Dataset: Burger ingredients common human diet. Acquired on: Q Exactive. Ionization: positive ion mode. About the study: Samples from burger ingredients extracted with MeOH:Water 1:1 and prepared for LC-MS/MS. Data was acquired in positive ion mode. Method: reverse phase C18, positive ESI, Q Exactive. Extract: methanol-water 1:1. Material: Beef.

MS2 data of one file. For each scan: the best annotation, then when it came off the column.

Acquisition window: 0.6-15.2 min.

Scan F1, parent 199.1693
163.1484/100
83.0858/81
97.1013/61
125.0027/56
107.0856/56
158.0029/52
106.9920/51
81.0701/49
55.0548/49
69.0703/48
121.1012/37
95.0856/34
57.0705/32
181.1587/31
Composition C12H23O2+; not identified further. (p = 1.00). RT 9.3 min.
Ranked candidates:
5-Dodecanolide, CCCCCCCC1CCCC(=O)O1 as [M+H]+ (9%)
3-hydroxylauric acid, CCCCCCCCCC(O)CC(=O)O as [M+H-H2O]+ (6%)
12-Hydroxy lauric acid, O=C(O)CCCCCCCCCCCO as [M+H-H2O]+ (4%)
not listed (81%)
Fragment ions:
181.1587 = C12H21O+ (H2O lost)
163.1484 = C12H19+ (2 H2O lost)
121.1012 = C9H13+ (C3H10O2 lost)
107.0856 = C8H11+ (C4H12O2 lost)
97.1013 = C7H13+
95.0856 = C7H11+
83.0858 = C6H11+
81.0701 = C6H9+
69.0703 = C5H9+
57.0705 = C4H9+
55.0548 = C4H7+

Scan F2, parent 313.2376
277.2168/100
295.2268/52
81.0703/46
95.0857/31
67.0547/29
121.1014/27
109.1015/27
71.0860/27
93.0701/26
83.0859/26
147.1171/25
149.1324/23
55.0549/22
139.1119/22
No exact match. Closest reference: FA 18:2;O3 ([M+H-H2O]+ 311.2217), shifted by +2.0157 (+H2). That gives C18H33O4+. Reads as two more hydrogens (a reduced form). Treat the relationship as a lead only. RT 8.1 min.
Fragment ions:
295.2268 = C18H31O3+ (H2O lost)
277.2168 = C18H29O2+ (2 H2O lost)
149.1324 = C11H17+
147.1171 = C11H15+
139.1119 = C9H15O+
121.1014 = C9H13+
109.1015 = C8H13+
95.0857 = C7H11+
93.0701 = C7H9+
83.0859 = C6H11+
81.0703 = C6H9+
71.0860 = C5H11+
67.0547 = C5H7+
55.0549 = C4H7+

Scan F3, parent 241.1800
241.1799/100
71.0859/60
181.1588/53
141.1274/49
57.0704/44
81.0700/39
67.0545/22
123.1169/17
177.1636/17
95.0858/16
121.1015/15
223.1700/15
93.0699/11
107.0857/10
Composition C14H25O3+; not identified further. (p = 1.00). RT 9.6 min.
Fragment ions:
241.1799 = C14H25O3+ precursor
223.1700 = C14H23O2+ (H2O lost)
181.1588 = C12H21O+ (C2H4O2 lost)
177.1636 = C13H21+ (CH2O2 + H2O lost)
141.1274 = C9H17O+
123.1169 = C9H15+
121.1015 = C9H13+
107.0857 = C8H11+
95.0858 = C7H11+
93.0699 = C7H9+
81.0700 = C6H9+
71.0859 = C5H11+
67.0545 = C5H7+
57.0704 = C4H9+

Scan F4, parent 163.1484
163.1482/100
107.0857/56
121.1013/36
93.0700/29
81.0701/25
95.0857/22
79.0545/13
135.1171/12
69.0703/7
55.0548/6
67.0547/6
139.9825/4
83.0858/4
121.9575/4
Composition C12H19+; not identified further. (p = 0.99). RT 9.3 min.
Fragment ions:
163.1482 = C12H19+ precursor
135.1171 = C10H15+ (C2H4 lost)
121.1013 = C9H13+ (C3H6 lost)
107.0857 = C8H11+ (C4H8 lost)
95.0857 = C7H11+ (C5H8 lost)
93.0700 = C7H9+ (C5H10 lost)
83.0858 = C6H11+ (C6H8 lost)
81.0701 = C6H9+ (C6H10 lost)
79.0545 = C6H7+ (C6H12 lost)
69.0703 = C5H9+ (C7H10 lost)
67.0547 = C5H7+ (C7H12 lost)
55.0548 = C4H7+

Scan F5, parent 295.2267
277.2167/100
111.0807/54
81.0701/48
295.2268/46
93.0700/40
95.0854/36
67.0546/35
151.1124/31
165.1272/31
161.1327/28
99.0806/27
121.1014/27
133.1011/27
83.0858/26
Composition C18H31O3+; not identified further. (p = 1.00). RT 8.5 min.
Fragment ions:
295.2268 = C18H31O3+ precursor
277.2167 = C18H29O2+ (H2O lost)
165.1272 = C11H17O+
161.1327 = C12H17+
151.1124 = C10H15O+
133.1011 = C10H13+
121.1014 = C9H13+
111.0807 = C7H11O+
99.0806 = C6H11O+
95.0854 = C7H11+
93.0700 = C7H9+
83.0858 = C6H11+
81.0701 = C6H9+
67.0546 = C5H7+

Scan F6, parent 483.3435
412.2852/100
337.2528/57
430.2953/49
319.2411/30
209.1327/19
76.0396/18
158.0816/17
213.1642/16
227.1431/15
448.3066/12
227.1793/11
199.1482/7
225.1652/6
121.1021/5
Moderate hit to glycocholic acid, CC(CCC(=O)NCC(=O)O)C1CCC2C3C(O)CC4CC(O)CCC4(C)C3CC(O)C12C; C26H43NO6 as [M+NH4]+. The formula is firmer than the structure. Compound class: Lipids and lipid-like molecules > Steroids and steroid derivatives. RT 8.5 min.
Fragment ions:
412.2852 = C26H38NO3+ (H9NO3 lost)
337.2528 = C24H33O+
227.1431 = C16H19O+
213.1642 = C16H21+
209.1327 = C16H17+
158.0816 = C7H12NO3+
76.0396 = C2H6NO2+

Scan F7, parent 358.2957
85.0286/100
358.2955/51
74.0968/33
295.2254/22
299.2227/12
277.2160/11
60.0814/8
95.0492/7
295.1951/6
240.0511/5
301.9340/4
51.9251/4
acylcarnitine; CAR 13:0; C20H39NO4; [M+H]+. RT 9.1 min.
Fragment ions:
358.2955 = C20H40NO4+ precursor
299.2227 = C17H31O4+ (C3H9N lost)
277.2160 = C18H29O2+ (C2H11NO2 lost)
95.0492 = C6H7O+
85.0286 = C4H5O2+
74.0968 = C4H12N+
60.0814 = C3H10N+

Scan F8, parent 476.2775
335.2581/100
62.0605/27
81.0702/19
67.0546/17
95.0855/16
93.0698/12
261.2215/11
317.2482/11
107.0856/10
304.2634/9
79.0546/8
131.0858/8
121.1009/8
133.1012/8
Lipid: LPE 18:3 (C23H42NO7P, [M+H]+). RT 9.2 min.
Fragment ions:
335.2581 = C21H35O3+
317.2482 = C21H33O2+
304.2634 = C20H34NO+
261.2215 = C18H29O+
133.1012 = C10H13+
131.0858 = C10H11+
121.1009 = C9H13+
107.0856 = C8H11+
95.0855 = C7H11+
93.0698 = C7H9+
81.0702 = C6H9+
79.0546 = C6H7+
67.0546 = C5H7+
62.0605 = C2H8NO+

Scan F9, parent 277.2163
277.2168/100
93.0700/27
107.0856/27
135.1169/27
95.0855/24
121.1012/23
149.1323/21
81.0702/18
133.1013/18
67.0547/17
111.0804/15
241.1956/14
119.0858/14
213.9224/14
Composition C18H29O2+; not identified further. (p = 1.00). RT 8.7 min.
Fragment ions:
277.2168 = C18H29O2+ precursor
241.1956 = C18H25+ (2 H2O lost)
149.1323 = C11H17+
135.1169 = C10H15+
133.1013 = C10H13+
121.1012 = C9H13+
119.0858 = C9H11+
111.0804 = C7H11O+
107.0856 = C8H11+
95.0855 = C7H11+
93.0700 = C7H9+
81.0702 = C6H9+
67.0547 = C5H7+

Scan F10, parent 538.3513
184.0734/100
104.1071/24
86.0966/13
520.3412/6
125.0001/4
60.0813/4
Lipid LPC 18:1;O (C26H52NO8P, [M+H]+); chains and positions are not fixed. (p = 0.91). RT 9.7 min.
Fragment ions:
520.3412 = C26H51NO7P+ (H2O lost)
184.0734 = C5H15NO4P+
125.0001 = C2H6O4P+
104.1071 = C5H14NO+
86.0966 = C5H12N+
60.0813 = C3H10N+

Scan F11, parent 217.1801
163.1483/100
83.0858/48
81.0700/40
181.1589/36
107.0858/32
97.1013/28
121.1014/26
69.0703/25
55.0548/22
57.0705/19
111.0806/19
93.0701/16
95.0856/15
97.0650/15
C12H25O3+; most likely C12H24O3 as [M+H]+. No structure assigned. Likely class: Fatty Acyls. (p = 0.98). RT 9.7 min.
Fragment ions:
181.1589 = C12H21O+ (2 H2O lost)
163.1483 = C12H19+ (3 H2O lost)
121.1014 = C9H13+ (C3H12O3 lost)
111.0806 = C7H11O+
107.0858 = C8H11+
97.1013 = C7H13+
97.0650 = C6H9O+
95.0856 = C7H11+
93.0701 = C7H9+
83.0858 = C6H11+
81.0700 = C6H9+
69.0703 = C5H9+
57.0705 = C4H9+
55.0548 = C4H7+

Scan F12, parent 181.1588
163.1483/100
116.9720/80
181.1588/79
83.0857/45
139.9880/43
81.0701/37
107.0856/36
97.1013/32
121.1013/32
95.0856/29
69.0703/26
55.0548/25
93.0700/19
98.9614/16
Composition C12H21O+; not identified further. (p = 1.00). RT 9.3 min.
Fragment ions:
181.1588 = C12H21O+ precursor
163.1483 = C12H19+ (H2O lost)
121.1013 = C9H13+ (C3H8O lost)
107.0856 = C8H11+ (C4H10O lost)
97.1013 = C7H13+ (C5H8O lost)
95.0856 = C7H11+ (C5H10O lost)
93.0700 = C7H9+ (C5H12O lost)
83.0857 = C6H11+ (C6H10O lost)
81.0701 = C6H9+
69.0703 = C5H9+
55.0548 = C4H7+

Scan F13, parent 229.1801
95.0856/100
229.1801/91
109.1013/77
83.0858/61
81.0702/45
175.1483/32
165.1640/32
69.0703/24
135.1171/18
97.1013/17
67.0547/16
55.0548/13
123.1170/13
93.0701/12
Composition C13H25O3+; not identified further. Likely class: Fatty Acyls. (p = 1.00). RT 9.5 min.
Fragment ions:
229.1801 = C13H25O3+ precursor
175.1483 = C13H19+ (3 H2O lost)
165.1640 = C12H21+ (CH2O2 + H2O lost)
135.1171 = C10H15+ (C3H10O3 lost)
123.1170 = C9H15+
109.1013 = C8H13+
97.1013 = C7H13+
95.0856 = C7H11+
93.0701 = C7H9+
83.0858 = C6H11+
81.0702 = C6H9+
69.0703 = C5H9+
67.0547 = C5H7+
55.0548 = C4H7+

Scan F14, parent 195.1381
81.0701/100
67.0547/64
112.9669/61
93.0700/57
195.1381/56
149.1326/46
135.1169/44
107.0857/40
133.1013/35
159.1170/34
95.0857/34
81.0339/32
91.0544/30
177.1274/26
Composition C12H19O2+; not identified further. (p = 1.00). RT 8.6 min.
Fragment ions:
195.1381 = C12H19O2+ precursor
177.1274 = C12H17O+ (H2O lost)
159.1170 = C12H15+ (2 H2O lost)
149.1326 = C11H17+ (CH2O2 lost)
135.1169 = C10H15+ (C2H4O2 lost)
133.1013 = C10H13+ (C2H6O2 lost)
107.0857 = C8H11+ (C4H8O2 lost)
95.0857 = C7H11+
93.0700 = C7H9+
91.0544 = C7H7+
81.0701 = C6H9+
81.0339 = C5H5O+
67.0547 = C5H7+

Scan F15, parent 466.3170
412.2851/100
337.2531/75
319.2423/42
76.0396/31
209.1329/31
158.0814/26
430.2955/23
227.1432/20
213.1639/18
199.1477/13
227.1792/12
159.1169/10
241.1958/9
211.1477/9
[M+H]+ of glycocholic acid (C26H43NO6); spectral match. CC(CCC(=O)NCC(=O)O)C1CCC2C3C(O)CC4CC(O)CCC4(C)C3CC(O)C12C. RT 8.5 min.
Fragment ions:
430.2955 = C26H40NO4+ (2 H2O lost)
412.2851 = C26H38NO3+ (3 H2O lost)
337.2531 = C24H33O+
319.2423 = C24H31+
241.1958 = C18H25+
227.1792 = C17H23+
227.1432 = C16H19O+
213.1639 = C16H21+
211.1477 = C16H19+
209.1329 = C16H17+
199.1477 = C15H19+
159.1169 = C12H15+
158.0814 = C7H12NO3+ (piece *C(C)CCC(=O)NCC(=O)O)
76.0396 = C2H6NO2+
